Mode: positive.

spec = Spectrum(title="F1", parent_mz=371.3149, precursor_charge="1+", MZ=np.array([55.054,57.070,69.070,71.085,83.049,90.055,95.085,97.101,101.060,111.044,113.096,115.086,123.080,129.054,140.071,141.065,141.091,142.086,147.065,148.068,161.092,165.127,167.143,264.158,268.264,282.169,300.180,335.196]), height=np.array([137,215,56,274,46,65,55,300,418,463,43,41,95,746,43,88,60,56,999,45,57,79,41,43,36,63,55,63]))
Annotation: Fragments: 147.065 C6H11O4+, 129.054 C6H9O3+, 111.044 C6H7O2+, 101.060 C5H9O2+, 71.085 C5H11+, 57.070 C4H9+. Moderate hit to Di(2-ethylhexyl) adipate, C(C)C(CCCC)COC(=O)CCCCC(=O)OCC(CC)CCCC; C22H42O4 as [M+H]+. The formula is firmer than the structure. RT = 357 s

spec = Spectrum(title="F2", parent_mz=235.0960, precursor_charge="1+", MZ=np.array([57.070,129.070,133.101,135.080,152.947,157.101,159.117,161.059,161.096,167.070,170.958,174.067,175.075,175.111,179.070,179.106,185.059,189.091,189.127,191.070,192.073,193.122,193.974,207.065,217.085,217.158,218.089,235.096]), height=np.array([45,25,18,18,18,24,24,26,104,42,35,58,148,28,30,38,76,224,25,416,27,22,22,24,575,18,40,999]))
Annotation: Likely formula C13H14O4 ([M+H]+, ion C13H15O4+). Estimated probability 0.84. RT = 355 s

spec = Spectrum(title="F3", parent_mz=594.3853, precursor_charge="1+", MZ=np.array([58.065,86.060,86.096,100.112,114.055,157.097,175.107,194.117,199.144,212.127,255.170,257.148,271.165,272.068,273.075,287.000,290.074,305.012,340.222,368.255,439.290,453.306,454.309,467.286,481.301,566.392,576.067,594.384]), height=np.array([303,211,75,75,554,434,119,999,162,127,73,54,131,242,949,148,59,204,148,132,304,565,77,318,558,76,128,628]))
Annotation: Fragments: 273.075 C15H13O5+, 194.117 C11H16NO2+. Likely formula C30H51N5O7 ([M+H]+, ion C30H52N5O7+). Estimated probability 0.94. RT = 359 s.
Candidates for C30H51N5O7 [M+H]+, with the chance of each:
Destruxin B, CCC(C)C1N=C(O)C2CCCN2C(=O)C(CC(C)C)OC(=O)CCN=C(O)C(C)N(C)C(=O)C(C(C)C)N(C)C1=O 10%
Bursaphelocide-B, CCC(C)C1N=C(O)C2CCCN2C(=O)C(C(C)CC)OC(=O)CCN=C(O)C(C)N(C)C(=O)C(C(C)C)N(C)C1=O 5%
other 85%

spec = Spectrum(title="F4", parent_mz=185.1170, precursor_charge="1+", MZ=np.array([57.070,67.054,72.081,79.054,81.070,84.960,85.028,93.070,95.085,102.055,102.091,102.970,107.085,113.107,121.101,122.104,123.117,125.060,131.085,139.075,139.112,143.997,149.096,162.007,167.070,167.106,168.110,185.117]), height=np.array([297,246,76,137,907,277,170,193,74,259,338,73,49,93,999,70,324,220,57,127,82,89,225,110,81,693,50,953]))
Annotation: Fragments: 167.106 C10H15O2+, 123.117 C9H15+, 121.101 C9H13+, 81.070 C6H9+, 67.054 C5H7+, 57.070 C4H9+. Likely formula C10H16O3 ([M+H]+, ion C10H17O3+). Estimated probability 0.91. RT = 354 s

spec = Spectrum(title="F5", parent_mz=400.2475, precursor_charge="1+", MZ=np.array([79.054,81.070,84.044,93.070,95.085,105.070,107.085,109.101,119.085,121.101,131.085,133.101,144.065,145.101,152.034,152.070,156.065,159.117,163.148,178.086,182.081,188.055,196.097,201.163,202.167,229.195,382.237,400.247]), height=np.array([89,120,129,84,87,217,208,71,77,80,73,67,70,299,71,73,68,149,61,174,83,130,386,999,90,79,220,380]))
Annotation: Losses: H2O (water) to 382.237. [M+H]+, C24H33NO4, CC=CC=CC1C=CC2CC(C)CCC2C1(C)C(O)=C1C(=O)C(C(C)O)N=C1O, Altersetin [level 2] Ambiguous: CC=CC=CC1C=CC2CC(C)CCC2C1(C)C(=O)c1c(O)[nH]c(C(C)O)c1O fits too. RT = 355 s

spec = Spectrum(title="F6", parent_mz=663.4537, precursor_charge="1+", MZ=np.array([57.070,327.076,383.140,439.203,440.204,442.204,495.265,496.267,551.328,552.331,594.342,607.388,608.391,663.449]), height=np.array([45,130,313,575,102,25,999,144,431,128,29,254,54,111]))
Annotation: Peaks explained: 551.328 C34H48O4P+, 495.265 C30H40O4P+, 439.203 C26H32O4P+. [M+H]+ of Tris(2,4-di-tert-butylphenyl)phosphate (C42H63O4P); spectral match. CC(C)(C)c1ccc(OP(=O)(Oc2ccc(C(C)(C)C)cc2C(C)(C)C)Oc2ccc(C(C)(C)C)cc2C(C)(C)C)c(C(C)(C)C)c1. RT = 358 s

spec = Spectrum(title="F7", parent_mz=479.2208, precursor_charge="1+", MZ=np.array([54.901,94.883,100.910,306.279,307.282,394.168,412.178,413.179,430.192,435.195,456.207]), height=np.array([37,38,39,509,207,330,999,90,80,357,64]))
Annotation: Unknown. RT = 355 s

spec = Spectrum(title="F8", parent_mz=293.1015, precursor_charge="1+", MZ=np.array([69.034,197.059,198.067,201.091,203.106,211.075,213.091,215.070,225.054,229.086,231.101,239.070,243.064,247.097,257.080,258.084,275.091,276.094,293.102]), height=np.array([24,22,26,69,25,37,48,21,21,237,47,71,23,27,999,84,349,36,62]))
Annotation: Neutral losses: H2O (water) to 275.091, H4O2 (two waters) to 257.080. Altenuene, C15H16O6, [M+H]+, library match (level 2). SMILES COc1cc(O)c2c(c1)C1=CC(O)C(O)CC1(C)OC2=O. RT = 355 s

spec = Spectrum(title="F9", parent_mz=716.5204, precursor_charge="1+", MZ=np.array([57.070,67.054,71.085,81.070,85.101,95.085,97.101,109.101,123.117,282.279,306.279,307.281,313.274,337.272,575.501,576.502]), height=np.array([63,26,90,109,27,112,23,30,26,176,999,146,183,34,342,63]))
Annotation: Peaks explained: 575.501 C37H67O4+, 313.274 C19H37O3+, 306.279 C20H36NO+, 282.279 C18H36NO+, 95.085 C7H11+, 81.070 C6H9+. Fragments are those of a phosphatidylethanolamine. Mass fits PE 34:2, C39H74NO8P, as [M+H]+. RT = 356 s

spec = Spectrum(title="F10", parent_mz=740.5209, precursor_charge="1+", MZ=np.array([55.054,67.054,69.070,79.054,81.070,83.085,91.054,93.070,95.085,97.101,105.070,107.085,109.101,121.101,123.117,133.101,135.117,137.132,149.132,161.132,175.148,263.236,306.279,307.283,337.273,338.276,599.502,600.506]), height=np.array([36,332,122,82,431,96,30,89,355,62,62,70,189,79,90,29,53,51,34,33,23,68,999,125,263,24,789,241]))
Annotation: Assigned ions: 599.502 C39H67O4+, 337.273 C21H37O3+, 306.279 C20H36NO+, 95.085 C7H11+, 81.070 C6H9+, 67.054 C5H7+. PE 36:4, C41H74NO8P, [M+H]+; phosphatidylethanolamine by its class-specific fragments. Sum composition; the individual chains are not resolved. RT = 358 s

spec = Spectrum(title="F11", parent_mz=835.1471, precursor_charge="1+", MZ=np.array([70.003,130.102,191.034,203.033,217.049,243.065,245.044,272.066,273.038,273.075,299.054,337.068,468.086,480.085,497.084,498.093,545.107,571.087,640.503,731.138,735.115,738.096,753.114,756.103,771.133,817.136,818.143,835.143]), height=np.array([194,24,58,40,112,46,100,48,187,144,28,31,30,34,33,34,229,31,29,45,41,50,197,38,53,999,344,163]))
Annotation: Unknown. RT = 359 s

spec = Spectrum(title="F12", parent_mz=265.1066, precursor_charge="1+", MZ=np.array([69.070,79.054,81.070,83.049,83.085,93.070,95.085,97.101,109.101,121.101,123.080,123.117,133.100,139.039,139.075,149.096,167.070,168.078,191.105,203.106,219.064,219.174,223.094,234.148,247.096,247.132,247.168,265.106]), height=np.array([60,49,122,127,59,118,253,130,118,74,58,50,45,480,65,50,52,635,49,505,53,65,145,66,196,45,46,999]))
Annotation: Fragment formulas: 247.096 C14H15O4+, 203.106 C13H15O2+, 139.039 C7H7O3+, 97.101 C7H13+, 95.085 C7H11+, 83.049 C5H7O+. Composition C14H17O5+; not identified further. Estimated probability 1.00. RT = 358 s

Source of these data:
Acquired on: Q Exactive
Run type: pooled QC
Method: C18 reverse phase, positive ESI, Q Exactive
Data set: Chemical and Genetic Fungal Diversity
Accession: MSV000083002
